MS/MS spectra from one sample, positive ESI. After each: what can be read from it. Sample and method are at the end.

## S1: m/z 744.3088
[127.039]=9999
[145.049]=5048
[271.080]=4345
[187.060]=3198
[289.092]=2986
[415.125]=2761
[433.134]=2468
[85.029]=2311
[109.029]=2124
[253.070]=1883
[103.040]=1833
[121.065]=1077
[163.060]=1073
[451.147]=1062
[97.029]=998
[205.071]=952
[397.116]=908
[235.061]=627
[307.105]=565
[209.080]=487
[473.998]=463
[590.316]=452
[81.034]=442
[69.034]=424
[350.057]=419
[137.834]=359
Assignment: Likely formula C34H46O17 ([M+NH4]+, ion C34H50NO17+). Class: Saccharolipids. Confidence 0.95. RT = 4.6 min.
Structure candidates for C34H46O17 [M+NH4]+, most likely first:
  CC(O)(CC(=O)OCC1OC(OCCc2ccc(O)cc2)C(O)C(O)C1O)CC(=O)OCC1OC(OCCc2ccc(O)cc2)C(O)C(O)C1O (in silico) 10%
  other 90%
Peaks:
  69.034 = C4H5O+
  81.034 = C5H5O+
  85.029 = C4H5O2+
  97.029 = C5H5O2+
  103.040 = C4H7O3+
  109.029 = C6H5O2+
  121.065 = C8H9O+
  127.039 = C6H7O3+
  145.049 = C6H9O4+
  163.060 = C6H11O5+
  187.060 = C8H11O5+
  205.071 = C8H13O6+
  209.080 = C11H13O4+
  235.061 = C12H11O5+
  253.070 = C12H13O6+
  271.080 = C12H15O7+
  289.092 = C12H17O8+
  350.057 = C8H16NO14+
  415.125 = C18H23O11+
  433.134 = C18H25O12+
  451.147 = C18H27O13+

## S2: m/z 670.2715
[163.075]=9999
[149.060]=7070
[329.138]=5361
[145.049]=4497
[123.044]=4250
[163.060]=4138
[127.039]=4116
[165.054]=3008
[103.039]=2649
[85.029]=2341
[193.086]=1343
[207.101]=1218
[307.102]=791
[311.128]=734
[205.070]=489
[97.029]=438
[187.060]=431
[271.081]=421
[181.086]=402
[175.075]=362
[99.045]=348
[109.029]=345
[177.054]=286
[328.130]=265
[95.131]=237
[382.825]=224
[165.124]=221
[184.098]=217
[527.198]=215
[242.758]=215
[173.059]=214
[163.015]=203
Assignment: Likely formula C31H40O15 ([M+NH4]+, ion C31H44NO15+). Class: Saccharolipids. Confidence 0.99. RT = 4.6 min.
Structure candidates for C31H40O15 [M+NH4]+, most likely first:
  CC(O)(CC(=O)O)CC(=O)OCC1OC(OC(CCc2ccc(O)c(O)c2)CC(=O)CCc2ccc(O)c(O)c2)C(O)C(O)C1O (in silico) 15%
  other 85%
Peaks:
  85.029 = C4H5O2+
  97.029 = C5H5O2+
  103.039 = C4H7O3+
  123.044 = C7H7O2+
  127.039 = C6H7O3+
  145.049 = C6H9O4+
  149.060 = C9H9O2+
  163.060 = C6H11O5+
  163.075 = C10H11O2+
  165.054 = C9H9O3+
  181.086 = C10H13O3+
  187.060 = C8H11O5+
  193.086 = C11H13O3+
  205.070 = C8H13O6+
  207.101 = C12H15O3+
  271.081 = C12H15O7+
  307.102 = C12H19O9+
  311.128 = C19H19O4+
  329.138 = C19H21O5+

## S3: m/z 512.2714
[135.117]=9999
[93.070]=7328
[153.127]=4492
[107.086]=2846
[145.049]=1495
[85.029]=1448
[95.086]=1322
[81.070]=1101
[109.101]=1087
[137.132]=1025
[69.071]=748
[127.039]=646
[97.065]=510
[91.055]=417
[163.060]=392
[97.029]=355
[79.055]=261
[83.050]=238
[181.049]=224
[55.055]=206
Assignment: Likely formula C22H38O12 ([M+NH4]+, ion C22H42NO12+). Class: Prenol lipids. Confidence 0.98. RT = 4.6 min.
Peaks:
  69.071 = C5H9+
  81.070 = C6H9+
  85.029 = C4H5O2+
  91.055 = C7H7+
  93.070 = C7H9+
  95.086 = C7H11+
  97.065 = C6H9O+
  107.086 = C8H11+
  109.101 = C8H13+
  127.039 = C6H7O3+
  135.117 = C10H15+
  137.132 = C10H17+
  145.049 = C6H9O4+
  153.127 = C10H17O+

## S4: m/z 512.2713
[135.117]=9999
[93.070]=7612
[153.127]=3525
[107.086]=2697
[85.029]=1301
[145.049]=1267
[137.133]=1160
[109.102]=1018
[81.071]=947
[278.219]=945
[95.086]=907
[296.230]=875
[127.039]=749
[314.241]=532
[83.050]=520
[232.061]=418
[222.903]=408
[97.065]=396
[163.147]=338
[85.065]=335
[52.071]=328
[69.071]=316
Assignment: Likely formula C22H38O12 ([M+NH4]+, ion C22H42NO12+). Class: Prenol lipids. Confidence 0.97. RT = 4.7 min.
Peaks:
  81.071 = C6H9+
  83.050 = C5H7O+
  85.029 = C4H5O2+
  93.070 = C7H9+
  95.086 = C7H11+
  107.086 = C8H11+
  109.102 = C8H13+
  127.039 = C6H7O3+
  135.117 = C10H15+
  137.133 = C10H17+
  145.049 = C6H9O4+
  153.127 = C10H17O+
  232.061 = C12H10NO4+

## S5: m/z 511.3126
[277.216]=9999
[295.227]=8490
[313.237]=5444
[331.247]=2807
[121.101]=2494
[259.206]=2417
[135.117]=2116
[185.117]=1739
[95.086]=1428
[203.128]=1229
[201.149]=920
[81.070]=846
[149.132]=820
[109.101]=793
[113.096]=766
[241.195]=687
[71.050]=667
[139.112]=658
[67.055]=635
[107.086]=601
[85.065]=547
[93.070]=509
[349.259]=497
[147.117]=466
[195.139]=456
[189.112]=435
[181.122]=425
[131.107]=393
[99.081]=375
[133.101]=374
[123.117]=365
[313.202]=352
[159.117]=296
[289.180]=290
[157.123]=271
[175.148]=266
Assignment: Likely formula C24H46O11 ([M+H]+, ion C24H47O11+). Class: Fatty Acyls. Confidence 0.99. RT = 4.7 min.
Peaks:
  67.055 = C5H7+
  71.050 = C4H7O+
  81.070 = C6H9+
  85.065 = C5H9O+
  93.070 = C7H9+
  95.086 = C7H11+
  107.086 = C8H11+
  109.101 = C8H13+
  113.096 = C7H13O+
  121.101 = C9H13+
  135.117 = C10H15+
  139.112 = C9H15O+
  147.117 = C11H15+
  149.132 = C11H17+
  181.122 = C11H17O2+
  185.117 = C10H17O3+
  189.112 = C9H17O4+
  195.139 = C12H19O2+
  201.149 = C11H21O3+
  203.128 = C10H19O4+
  241.195 = C18H25+
  259.206 = C18H27O+
  277.216 = C18H29O2+
  313.237 = C18H33O4+
  331.247 = C18H35O5+
  349.259 = C18H37O6+

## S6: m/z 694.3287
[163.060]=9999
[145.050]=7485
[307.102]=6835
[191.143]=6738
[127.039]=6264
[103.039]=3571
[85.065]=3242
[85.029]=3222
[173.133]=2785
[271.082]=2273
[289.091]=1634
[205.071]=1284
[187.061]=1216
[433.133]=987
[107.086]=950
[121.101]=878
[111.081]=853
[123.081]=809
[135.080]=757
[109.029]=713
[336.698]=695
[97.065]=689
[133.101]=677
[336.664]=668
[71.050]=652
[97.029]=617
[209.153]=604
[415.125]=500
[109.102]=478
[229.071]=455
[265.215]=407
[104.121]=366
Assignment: Likely formula C31H48O16 ([M+NH4]+, ion C31H52NO16+). Confidence 1.00. RT = 4.7 min.
Peaks:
  71.050 = C4H7O+
  85.029 = C4H5O2+
  85.065 = C5H9O+
  97.029 = C5H5O2+
  97.065 = C6H9O+
  103.039 = C4H7O3+
  107.086 = C8H11+
  109.029 = C6H5O2+
  109.102 = C8H13+
  111.081 = C7H11O+
  121.101 = C9H13+
  123.081 = C8H11O+
  127.039 = C6H7O3+
  133.101 = C10H13+
  135.080 = C9H11O+
  145.050 = C6H9O4+
  163.060 = C6H11O5+
  173.133 = C13H17+
  187.061 = C8H11O5+
  191.143 = C13H19O+
  205.071 = C8H13O6+
  229.071 = C10H13O6+
  271.082 = C12H15O7+
  289.091 = C12H17O8+
  307.102 = C12H19O9+
  415.125 = C18H23O11+
  433.133 = C18H25O12+

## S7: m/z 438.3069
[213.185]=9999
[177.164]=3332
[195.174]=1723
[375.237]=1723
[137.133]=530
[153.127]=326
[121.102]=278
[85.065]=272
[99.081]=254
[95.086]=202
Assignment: Formula C21H40O8 ([M+NH4]+), rings plus double bonds: 2. No structure assigned. RT = 4.7 min.
Peaks:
  137.133 = C10H17+
  177.164 = C13H21+
  195.174 = C13H23O+
  213.185 = C13H25O2+
  375.237 = C19H35O7+

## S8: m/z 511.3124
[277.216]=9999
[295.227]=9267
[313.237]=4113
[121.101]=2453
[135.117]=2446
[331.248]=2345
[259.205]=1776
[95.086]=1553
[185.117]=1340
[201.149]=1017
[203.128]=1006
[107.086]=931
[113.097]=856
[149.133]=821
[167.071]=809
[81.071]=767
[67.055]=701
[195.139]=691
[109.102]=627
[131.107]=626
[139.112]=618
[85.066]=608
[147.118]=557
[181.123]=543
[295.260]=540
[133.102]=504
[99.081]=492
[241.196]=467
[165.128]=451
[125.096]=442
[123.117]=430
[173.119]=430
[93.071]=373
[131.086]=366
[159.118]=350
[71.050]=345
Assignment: Likely formula C24H46O11 ([M+H]+, ion C24H47O11+). Confidence 0.99. RT = 4.7 min.
Peaks:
  67.055 = C5H7+
  81.071 = C6H9+
  85.066 = C5H9O+
  95.086 = C7H11+
  99.081 = C6H11O+
  107.086 = C8H11+
  109.102 = C8H13+
  113.097 = C7H13O+
  121.101 = C9H13+
  123.117 = C9H15+
  125.096 = C8H13O+
  131.107 = C7H15O2+
  133.102 = C10H13+
  135.117 = C10H15+
  139.112 = C9H15O+
  147.118 = C11H15+
  149.133 = C11H17+
  165.128 = C11H17O+
  167.071 = C9H11O3+
  181.123 = C11H17O2+
  185.117 = C10H17O3+
  195.139 = C12H19O2+
  201.149 = C11H21O3+
  203.128 = C10H19O4+
  241.196 = C18H25+
  259.205 = C18H27O+
  277.216 = C18H29O2+
  313.237 = C18H33O4+
  331.248 = C18H35O5+

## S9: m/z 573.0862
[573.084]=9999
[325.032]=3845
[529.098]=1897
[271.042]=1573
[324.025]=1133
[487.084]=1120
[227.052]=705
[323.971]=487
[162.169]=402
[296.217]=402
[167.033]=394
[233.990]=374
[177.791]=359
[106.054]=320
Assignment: Level 3: C24H22O15 | [M+Na]+ | Quercetin 3-O-malonylglucoside or isomer | O=C(O)CC(=O)OCC1OC(Oc2c(-c3ccc(O)c(O)c3)oc3cc(O)cc(O)c3c2=O)C(O)C(O)C1O. Class: Phenylpropanoids and polyketides / Flavonoids. RT = 4.7 min.
Peaks:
  227.052 = C8H12NaO6+
  271.042 = C9H12NaO8+
  324.025 = C15H9NaO7+•
  325.032 = C15H10NaO7+
  487.084 = C21H20NaO12+
  529.098 = C23H22NaO13+
  573.084 = precursor

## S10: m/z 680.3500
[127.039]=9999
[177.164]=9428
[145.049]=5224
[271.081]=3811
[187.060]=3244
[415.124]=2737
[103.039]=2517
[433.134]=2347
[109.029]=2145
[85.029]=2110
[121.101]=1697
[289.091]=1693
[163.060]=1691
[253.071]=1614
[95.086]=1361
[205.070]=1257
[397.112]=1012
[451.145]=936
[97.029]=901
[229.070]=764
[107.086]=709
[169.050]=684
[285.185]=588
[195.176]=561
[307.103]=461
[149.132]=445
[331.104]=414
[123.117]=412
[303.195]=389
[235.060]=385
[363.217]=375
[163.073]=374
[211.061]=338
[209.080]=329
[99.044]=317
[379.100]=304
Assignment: Likely formula C31H50O15 ([M+NH4]+, ion C31H54NO15+). Confidence 0.97. RT = 4.7 min.
Peaks:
  85.029 = C4H5O2+
  95.086 = C7H11+
  97.029 = C5H5O2+
  103.039 = C4H7O3+
  107.086 = C8H11+
  109.029 = C6H5O2+
  121.101 = C9H13+
  123.117 = C9H15+
  127.039 = C6H7O3+
  145.049 = C6H9O4+
  149.132 = C11H17+
  163.060 = C6H11O5+
  169.050 = C8H9O4+
  177.164 = C13H21+
  187.060 = C8H11O5+
  195.176 = C13H23O+
  205.070 = C8H13O6+
  229.070 = C10H13O6+
  253.071 = C12H13O6+
  271.081 = C12H15O7+
  285.185 = C19H25O2+
  289.091 = C12H17O8+
  307.103 = C12H19O9+
  331.104 = C14H19O9+
  433.134 = C18H25O12+
  451.145 = C18H27O13+

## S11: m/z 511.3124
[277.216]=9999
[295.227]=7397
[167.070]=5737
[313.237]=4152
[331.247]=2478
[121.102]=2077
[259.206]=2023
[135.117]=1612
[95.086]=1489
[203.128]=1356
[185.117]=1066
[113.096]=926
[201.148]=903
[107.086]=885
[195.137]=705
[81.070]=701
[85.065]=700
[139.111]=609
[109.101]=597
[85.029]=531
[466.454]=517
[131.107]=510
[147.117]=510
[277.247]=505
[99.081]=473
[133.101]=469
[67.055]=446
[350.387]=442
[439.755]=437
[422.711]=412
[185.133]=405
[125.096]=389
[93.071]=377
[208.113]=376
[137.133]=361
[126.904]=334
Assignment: Likely formula C24H46O11 ([M+H]+, ion C24H47O11+). Class: Fatty Acyls. Confidence 0.98. RT = 4.7 min.
Peaks:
  67.055 = C5H7+
  81.070 = C6H9+
  85.029 = C4H5O2+
  85.065 = C5H9O+
  95.086 = C7H11+
  99.081 = C6H11O+
  107.086 = C8H11+
  109.101 = C8H13+
  113.096 = C7H13O+
  121.102 = C9H13+
  131.107 = C7H15O2+
  133.101 = C10H13+
  135.117 = C10H15+
  139.111 = C9H15O+
  147.117 = C11H15+
  167.070 = C9H11O3+
  185.117 = C10H17O3+
  185.133 = C14H17+
  201.148 = C11H21O3+
  203.128 = C10H19O4+
  259.206 = C18H27O+
  277.216 = C18H29O2+
  313.237 = C18H33O4+
  331.247 = C18H35O5+

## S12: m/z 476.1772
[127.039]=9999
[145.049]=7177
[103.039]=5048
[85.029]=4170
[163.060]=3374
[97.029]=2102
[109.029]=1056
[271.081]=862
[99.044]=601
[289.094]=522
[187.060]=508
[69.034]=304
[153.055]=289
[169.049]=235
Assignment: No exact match. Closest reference: a known compound, COC(=O)c1ccccc1OC1OC(CO)C(O)C(O)C1OC1OC(C)C(O)C(O)C1O ([M+NH4]+ 478.1919), shifted by -2.0157 (-H2). Formula C20H26O12, [M+NH4]+. The scaffold is a hypothesis. RT = 4.7 min.
Peaks:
  69.034 = C4H5O+
  85.029 = C4H5O2+
  97.029 = C5H5O2+
  103.039 = C4H7O3+
  109.029 = C6H5O2+
  127.039 = C6H7O3+
  145.049 = C6H9O4+
  153.055 = C8H9O3+
  163.060 = C6H11O5+
  271.081 = C12H15O7+

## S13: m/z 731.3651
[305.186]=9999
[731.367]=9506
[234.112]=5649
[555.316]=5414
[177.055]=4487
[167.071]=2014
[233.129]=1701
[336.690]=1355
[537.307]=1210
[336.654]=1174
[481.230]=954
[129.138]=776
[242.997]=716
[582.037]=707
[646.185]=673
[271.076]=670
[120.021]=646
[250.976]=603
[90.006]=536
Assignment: Likely formula C40H50N4O9 ([M+H]+, ion C40H51N4O9+). Class: Cinnamic acids and derivatives. Confidence 0.95. RT = 4.8 min.
Structure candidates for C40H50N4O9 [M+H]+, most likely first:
  COc1cc(C=CC(=O)NCCCNCCCCN(CCCNC(=O)C=Cc2ccc(O)c(OC)c2)C(=O)C=Cc2ccc(O)c(OC)c2)ccc1O (in silico) 21%
  other 79%
Peaks:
  129.138 = C7H17N2+
  167.071 = C9H11O3+
  177.055 = C10H9O3+
  233.129 = C13H17N2O2+
  234.112 = C13H16NO3+
  305.186 = C17H25N2O3+
  481.230 = C22H33N4O8+
  731.367 = precursor

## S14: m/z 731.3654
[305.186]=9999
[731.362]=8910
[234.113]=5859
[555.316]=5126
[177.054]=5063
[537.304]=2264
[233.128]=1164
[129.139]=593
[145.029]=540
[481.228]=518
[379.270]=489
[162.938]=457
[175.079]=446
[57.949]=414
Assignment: Likely formula C40H50N4O9 ([M+H]+, ion C40H51N4O9+). Class: Cinnamic acids and derivatives. Confidence 0.98. RT = 4.8 min.
Structure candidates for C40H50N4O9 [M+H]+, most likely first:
  COc1cc(C=CC(=O)NCCCNCCCCN(CCCNC(=O)C=Cc2ccc(O)c(OC)c2)C(=O)C=Cc2ccc(O)c(OC)c2)ccc1O (in silico) 21%
  other 79%
Peaks:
  129.139 = C7H17N2+
  145.029 = C9H5O2+
  177.054 = C10H9O3+
  233.128 = C13H17N2O2+
  234.113 = C13H16NO3+
  305.186 = C17H25N2O3+
  481.228 = C22H33N4O8+
  731.362 = precursor

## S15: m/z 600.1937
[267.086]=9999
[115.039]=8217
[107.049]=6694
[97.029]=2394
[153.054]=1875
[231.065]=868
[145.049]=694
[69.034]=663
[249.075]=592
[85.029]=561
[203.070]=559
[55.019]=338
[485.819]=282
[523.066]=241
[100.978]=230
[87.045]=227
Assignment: Likely formula C26H30O15 ([M+NH4]+, ion C26H34NO15+). Class: Organooxygen compounds. Confidence 0.95. RT = 4.8 min.
Peaks:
  69.034 = C4H5O+
  85.029 = C4H5O2+
  97.029 = C5H5O2+
  107.049 = C7H7O+
  115.039 = C5H7O3+
  145.049 = C6H9O4+
  153.054 = C8H9O3+
  203.070 = C12H11O3+
  231.065 = C13H11O4+
  249.075 = C13H13O5+
  267.086 = C13H15O6+

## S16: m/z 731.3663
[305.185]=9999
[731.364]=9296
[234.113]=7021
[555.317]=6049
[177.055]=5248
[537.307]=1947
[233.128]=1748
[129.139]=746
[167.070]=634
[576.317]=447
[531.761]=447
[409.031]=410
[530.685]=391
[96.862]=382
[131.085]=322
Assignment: Likely formula C40H50N4O9 ([M+H]+, ion C40H51N4O9+). Class: Cinnamic acids and derivatives. Confidence 0.98. RT = 4.8 min.
Structure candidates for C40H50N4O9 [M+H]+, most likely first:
  COc1cc(C=CC(=O)NCCCNCCCCN(CCCNC(=O)C=Cc2ccc(O)c(OC)c2)C(=O)C=Cc2ccc(O)c(OC)c2)ccc1O (in silico) 21%
  other 79%
Peaks:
  129.139 = C7H17N2+
  167.070 = C9H11O3+
  177.055 = C10H9O3+
  233.128 = C13H17N2O2+
  234.113 = C13H16NO3+
  305.185 = C17H25N2O3+
  555.317 = C30H43N4O6+
  576.317 = C31H46NO9+
  731.364 = precursor

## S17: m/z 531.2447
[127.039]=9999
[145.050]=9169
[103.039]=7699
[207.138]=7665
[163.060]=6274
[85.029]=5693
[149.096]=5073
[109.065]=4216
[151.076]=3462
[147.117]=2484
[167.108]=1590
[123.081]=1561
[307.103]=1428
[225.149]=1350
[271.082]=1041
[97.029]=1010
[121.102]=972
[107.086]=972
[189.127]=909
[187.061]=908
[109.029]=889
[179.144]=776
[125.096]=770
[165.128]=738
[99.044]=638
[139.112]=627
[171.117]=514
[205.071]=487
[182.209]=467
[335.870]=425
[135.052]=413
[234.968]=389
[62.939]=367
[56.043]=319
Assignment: Likely formula C25H38O12 ([M+H]+, ion C25H39O12+). Confidence 0.93. RT = 4.8 min.
Peaks:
  85.029 = C4H5O2+
  97.029 = C5H5O2+
  99.044 = C5H7O2+
  103.039 = C4H7O3+
  107.086 = C8H11+
  109.029 = C6H5O2+
  109.065 = C7H9O+
  121.102 = C9H13+
  123.081 = C8H11O+
  125.096 = C8H13O+
  127.039 = C6H7O3+
  139.112 = C9H15O+
  145.050 = C6H9O4+
  147.117 = C11H15+
  149.096 = C10H13O+
  151.076 = C9H11O2+
  163.060 = C6H11O5+
  165.128 = C11H17O+
  167.108 = C10H15O2+
  171.117 = C13H15+
  179.144 = C12H19O+
  187.061 = C8H11O5+
  189.127 = C13H17O+
  205.071 = C8H13O6+
  207.138 = C13H19O2+
  225.149 = C13H21O3+
  271.082 = C12H15O7+
  307.103 = C12H19O9+

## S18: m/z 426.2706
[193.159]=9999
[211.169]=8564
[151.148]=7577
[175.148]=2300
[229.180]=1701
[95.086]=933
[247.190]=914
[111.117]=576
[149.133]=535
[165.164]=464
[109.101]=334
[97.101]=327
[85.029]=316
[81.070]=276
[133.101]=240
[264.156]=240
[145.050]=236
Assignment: Likely formula C19H36O9 ([M+NH4]+, ion C19H40NO9+). Confidence 0.98. RT = 4.9 min.
Peaks:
  95.086 = C7H11+
  111.117 = C8H15+
  149.133 = C11H17+
  151.148 = C11H19+
  165.164 = C12H21+
  175.148 = C13H19+
  193.159 = C13H21O+
  211.169 = C13H23O2+
  229.180 = C13H25O3+
  247.190 = C13H27O4+

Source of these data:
Species: Cochliostema odoratissimum
Instrument: Orbitrap Fusion
Material: leaf
Setting: botanical garden, adult live plants
Title: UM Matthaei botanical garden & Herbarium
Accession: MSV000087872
